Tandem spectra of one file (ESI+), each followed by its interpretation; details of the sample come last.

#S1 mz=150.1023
m/z:60.066, height:4
m/z:88.100, height:5
m/z:109.076, height:24, label:C6H9N2+ loss of C2H3N
m/z:110.084, height:23
m/z:133.076, height:11, label:C8H9N2+ loss of NH3
m/z:150.102, height:100, label:precursor
Call: The ion is C8H12N3+. Eluted at 11.6 min.

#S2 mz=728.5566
m/z:55.055, height:4, label:C4H7+
m/z:57.034, height:3
m/z:57.070, height:10, label:C4H9+
m/z:67.055, height:11, label:C5H7+
m/z:69.070, height:17, label:C5H9+
m/z:81.070, height:18, label:C6H9+
m/z:83.086, height:18, label:C6H11+
m/z:93.070, height:3
m/z:95.085, height:27, label:C7H11+
m/z:97.101, height:11, label:C7H13+
m/z:107.085, height:3
m/z:109.101, height:12, label:C8H13+
m/z:111.116, height:3
m/z:121.101, height:12, label:C9H13+
m/z:135.117, height:5, label:C10H15+
m/z:149.132, height:5, label:C11H17+
m/z:264.268, height:9, label:C18H34N+
m/z:292.298, height:9
m/z:339.289, height:100, label:C21H39O3+
m/z:340.292, height:10
m/z:390.278, height:28
m/z:391.279, height:4
Call: The ion is C41H79NO7P+. Class: Glycerophospholipids. Eluted at 11.7 min.

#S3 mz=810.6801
m/z:60.081, height:2
m/z:86.096, height:10
m/z:124.999, height:5
m/z:184.073, height:100
m/z:252.267, height:7, label:C17H34N+
m/z:264.268, height:45, label:C18H34N+
m/z:265.271, height:4
m/z:282.279, height:4
Call: Fragments are those of a hexosylceramide. Mass fits HexCer 18:1;O2/24:1, C48H91NO8, as [M+H]+. Eluted at 11.7 min.

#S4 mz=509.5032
m/z:111.063, height:6
m/z:158.827, height:6
m/z:226.216, height:13, label:C14H28NO+
m/z:253.263, height:30, label:C16H33N2+
m/z:254.247, height:100, label:C16H32NO+
m/z:271.273, height:11, label:C16H35N2O+
m/z:281.295, height:24, label:C18H37N2+
m/z:282.277, height:75
m/z:299.304, height:11, label:C18H39N2O+
Call: Ion C32H65N2O2+, likely [M+H]+ of C32H64N2O2; structure open. Class: Fatty Acyls. Eluted at 10.3 min.
Possible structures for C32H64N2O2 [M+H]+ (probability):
  N-[2-(tetradecanoylamino)ethyl]hexadecanamide, CCCCCCCCCCCCCCCC(=O)NCCNC(=O)CCCCCCCCCCCCC: 0.50
  something else: 0.50

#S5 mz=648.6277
m/z:56.975, height:3
m/z:145.967, height:5
m/z:224.053, height:4
m/z:252.268, height:20, label:C17H34N+
m/z:264.268, height:100, label:C18H34N+
m/z:265.273, height:10
m/z:282.278, height:7, label:C18H36NO+
Call: ceramide; Cer 18:1;O2/24:1; C42H81NO3; [M+H]+. Double-bond positions are not determined. Eluted at 9.6 min.

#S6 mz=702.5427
m/z:69.070, height:6, label:C5H9+
m/z:71.086, height:9, label:C5H11+
m/z:81.070, height:15, label:C6H9+
m/z:83.086, height:26, label:C6H11+
m/z:95.085, height:8, label:C7H11+
m/z:97.101, height:6, label:C7H13+
m/z:107.086, height:6, label:C8H11+
m/z:109.101, height:6, label:C8H13+
m/z:135.117, height:7, label:C10H15+
m/z:141.159, height:6
m/z:149.132, height:6, label:C11H17+
m/z:164.951, height:8
m/z:234.111, height:6, label:C13H16NO3+
m/z:241.001, height:6
m/z:266.283, height:9, label:C18H36N+
m/z:267.099, height:7, label:C10H20O6P+
m/z:294.285, height:7
m/z:313.272, height:32, label:C19H37O3+
m/z:339.289, height:100, label:C21H39O3+
m/z:340.292, height:9
m/z:364.259, height:24, label:C18H39NO4P+
m/z:567.307, height:7
Call: The ion is C39H77NO7P+. Class: Glycerophospholipids. Eluted at 9.5 min.

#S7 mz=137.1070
m/z:55.935, height:1
m/z:56.050, height:2, label:C3H6N+ loss of C5H7N
m/z:57.055, height:1
m/z:68.050, height:1, label:C4H6N+ loss of C4H7N
m/z:82.065, height:1, label:C5H8N+ loss of C3H5N
m/z:95.060, height:5, label:C5H7N2+ loss of C3H6
m/z:96.044, height:1
m/z:96.055, height:2
m/z:96.081, height:2, label:C6H10N+ loss of C2H3N
m/z:97.076, height:2, label:C5H9N2+ loss of C3H4
m/z:109.076, height:7, label:C6H9N2+ loss of C2H4
m/z:110.071, height:1
m/z:119.060, height:1
m/z:120.044, height:1
m/z:121.076, height:1, label:C7H9N2+ loss of CH4
m/z:133.906, height:1
m/z:137.107, height:100, label:precursor
Call: The ion is C8H13N2+. Eluted at 11.7 min.

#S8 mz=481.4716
m/z:225.232, height:34, label:C14H29N2+
m/z:226.217, height:89, label:C14H28NO+
m/z:243.243, height:32, label:C14H31N2O+
m/z:281.294, height:22, label:C18H37N2+
m/z:282.279, height:100, label:C18H36NO+
m/z:299.304, height:26
m/z:366.699, height:6
m/z:441.391, height:6
Call: Ion C30H61N2O2+, likely [M+H]+ of C30H60N2O2; structure open. Eluted at 9.7 min.
Possible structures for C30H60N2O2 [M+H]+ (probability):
  CCCCCCCCCCCCCCCC(=O)NCCNC(=O)CCCCCCCCCCC (in silico): 0.18
  something else: 0.82

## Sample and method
Organism or sample type: Mus musculus
Mass spectrometer: Q Exactive
Preparation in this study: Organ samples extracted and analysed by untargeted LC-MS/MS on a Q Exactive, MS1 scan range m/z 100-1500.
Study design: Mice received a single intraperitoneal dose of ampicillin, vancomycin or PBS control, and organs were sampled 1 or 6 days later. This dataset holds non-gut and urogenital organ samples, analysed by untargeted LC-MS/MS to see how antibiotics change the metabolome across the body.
Sex: female
Material: heart
Study: ABX 3D Mouse Plates 22-28
Keywords: 3DMouse
Accession: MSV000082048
